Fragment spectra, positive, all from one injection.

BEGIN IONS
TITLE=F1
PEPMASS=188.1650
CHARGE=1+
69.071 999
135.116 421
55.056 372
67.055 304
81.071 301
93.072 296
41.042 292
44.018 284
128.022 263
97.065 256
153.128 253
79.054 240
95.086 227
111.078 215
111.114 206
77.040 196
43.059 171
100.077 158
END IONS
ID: Likely formula C10H21NO2 ([M+H]+, ion C10H22NO2+). Retention time: 3.4 min.
Peaks: 67.055: C5H7+; 69.071: C5H9+; 77.040: C6H5+; 79.054: C6H7+; 81.071: C6H9+; 95.086: C7H11+ (C3H11NO2 lost); 97.065: C6H9O+ (C4H13NO lost); 100.077: C5H10NO+ (C5H12O lost); 135.116: C10H15+ (2 H2O + NH3 lost); 153.128: C10H17O+ (H2O + NH3 lost)

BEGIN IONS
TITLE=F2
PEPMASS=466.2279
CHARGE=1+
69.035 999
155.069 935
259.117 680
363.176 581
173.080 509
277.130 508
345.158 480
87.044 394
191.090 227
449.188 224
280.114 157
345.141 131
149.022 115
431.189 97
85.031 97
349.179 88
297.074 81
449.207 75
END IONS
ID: The ion is C20H36NO11+. Likely class: Carboxylic acids and derivatives. Retention time: 4.2 min.
Peaks: 69.035: C4H5O+; 87.044: C4H7O2+; 149.022: C8H5O3+; 155.069: C8H11O3+; 173.080: C8H13O4+; 191.090: C8H15O5+; 259.117: C12H19O6+; 277.130: C12H21O7+; 345.141: C12H25O11+; 431.189: C20H31O10+ (H2O + NH3 lost)

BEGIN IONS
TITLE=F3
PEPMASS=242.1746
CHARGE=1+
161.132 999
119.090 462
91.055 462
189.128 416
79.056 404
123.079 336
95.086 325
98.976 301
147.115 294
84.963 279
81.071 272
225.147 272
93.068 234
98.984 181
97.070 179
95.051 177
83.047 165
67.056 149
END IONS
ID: The ion is C13H24NO3+. Retention time: 3.9 min.
Peaks: 81.071: C6H9+; 91.055: C7H7+; 95.086: C7H11+; 123.079: C8H11O+; 161.132: C12H17+ (CH7NO3 lost); 189.128: C13H17O+ (2 H2O + NH3 lost); 225.147: C13H21O3+ (NH3 lost)

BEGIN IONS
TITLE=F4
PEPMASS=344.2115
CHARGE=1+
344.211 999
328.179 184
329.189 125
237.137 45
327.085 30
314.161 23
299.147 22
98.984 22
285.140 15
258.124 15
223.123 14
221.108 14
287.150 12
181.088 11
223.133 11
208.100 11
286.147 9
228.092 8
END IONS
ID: The ion is C23H26N3+. Retention time: 4.6 min.
Ranked candidates: 0.30 Methyl violet 2B free base, CN(C)c1ccc(C(=C2C=CC(=N)C=C2)c2ccc(N(C)C)cc2)cc1 as [M+H]+; 0.08 CNc1ccc(C(=C2C=CC(=[N+](C)C)C=C2)c2ccc(NC)cc2)cc1 as [M]+ (in silico); 0.62 none of these
Peaks: 221.108: C15H13N2+; 223.123: C15H15N2+; 237.137: C16H17N2+; 285.140: C20H17N2+ (C3H9N lost); 328.179: C22H22N3+ (CH4 lost); 344.211: C23H26N3+ precursor

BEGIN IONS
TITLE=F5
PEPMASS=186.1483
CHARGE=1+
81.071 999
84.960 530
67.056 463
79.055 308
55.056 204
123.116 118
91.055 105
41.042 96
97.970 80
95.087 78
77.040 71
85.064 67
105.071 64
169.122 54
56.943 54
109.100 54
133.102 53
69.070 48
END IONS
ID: The ion is C10H20NO2+. Retention time: 3.5 min.
Peaks: 55.056: C4H7+; 67.056: C5H7+; 69.070: C5H9+; 77.040: C6H5+; 79.055: C6H7+; 81.071: C6H9+; 85.064: C5H9O+; 91.055: C7H7+ (C3H13NO2 lost); 95.087: C7H11+ (C3H9NO2 lost); 105.071: C8H9+ (C2H11NO2 lost); 109.100: C8H13+ (C2H7NO2 lost); 123.116: C9H15+ (CH5NO2 lost); 133.102: C10H13+ (2 H2O + NH3 lost); 169.122: C10H17O2+ (NH3 lost)

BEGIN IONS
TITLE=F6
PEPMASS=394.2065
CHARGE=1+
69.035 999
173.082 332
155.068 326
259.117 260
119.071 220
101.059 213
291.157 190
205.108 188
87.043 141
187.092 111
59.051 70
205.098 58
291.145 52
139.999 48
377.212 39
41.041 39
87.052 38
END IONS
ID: Likely formula C17H28O9 ([M+NH4]+, ion C17H32NO9+). Retention time: 4.3 min.
Ranked candidates for C17H28O9 [M+NH4]+: 0.18 COC(=O)CC(C)OC(=O)CC(C)OC(=O)CC(C)OC(=O)CC(C)O (in silico); 0.82 none of these
Peaks: 69.035: C4H5O+; 101.059: C5H9O2+; 119.071: C5H11O3+; 173.082: C8H13O4+; 205.108: C9H17O5+; 259.117: C12H19O6+; 291.145: C13H23O7+

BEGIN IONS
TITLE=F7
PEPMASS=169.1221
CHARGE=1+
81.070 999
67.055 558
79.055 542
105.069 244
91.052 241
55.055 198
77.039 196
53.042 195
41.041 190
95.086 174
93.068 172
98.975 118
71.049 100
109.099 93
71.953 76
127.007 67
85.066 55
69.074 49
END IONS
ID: The ion is C10H17O2+. Retention time: 3.5 min.
Peaks: 55.055: C4H7+; 67.055: C5H7+; 71.049: C4H7O+ (C6H10O lost); 77.039: C6H5+ (C4H12O2 lost); 79.055: C6H7+ (C4H10O2 lost); 81.070: C6H9+ (C4H8O2 lost); 85.066: C5H9O+ (C5H8O lost); 95.086: C7H11+ (C3H6O2 lost); 105.069: C8H9+ (C2H8O2 lost)

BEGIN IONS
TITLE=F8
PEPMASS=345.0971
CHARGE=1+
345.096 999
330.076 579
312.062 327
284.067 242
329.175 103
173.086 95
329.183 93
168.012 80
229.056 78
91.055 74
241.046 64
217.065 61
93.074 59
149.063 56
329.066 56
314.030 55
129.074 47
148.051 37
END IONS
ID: Likely formula C18H16O7 ([M+H]+, ion C18H17O7+). Retention time: 4.6 min.
Peaks: 91.055: C7H7+; 217.065: C16H9O+; 329.066: C17H13O7+ (CH4 lost); 345.096: C18H17O7+ precursor

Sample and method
Instrument: TripleTOF 5600
Run details: method: positive mode, TripleTOF 5600; run type: pooled QC
Dataset: Nitrogen deposition soil samples
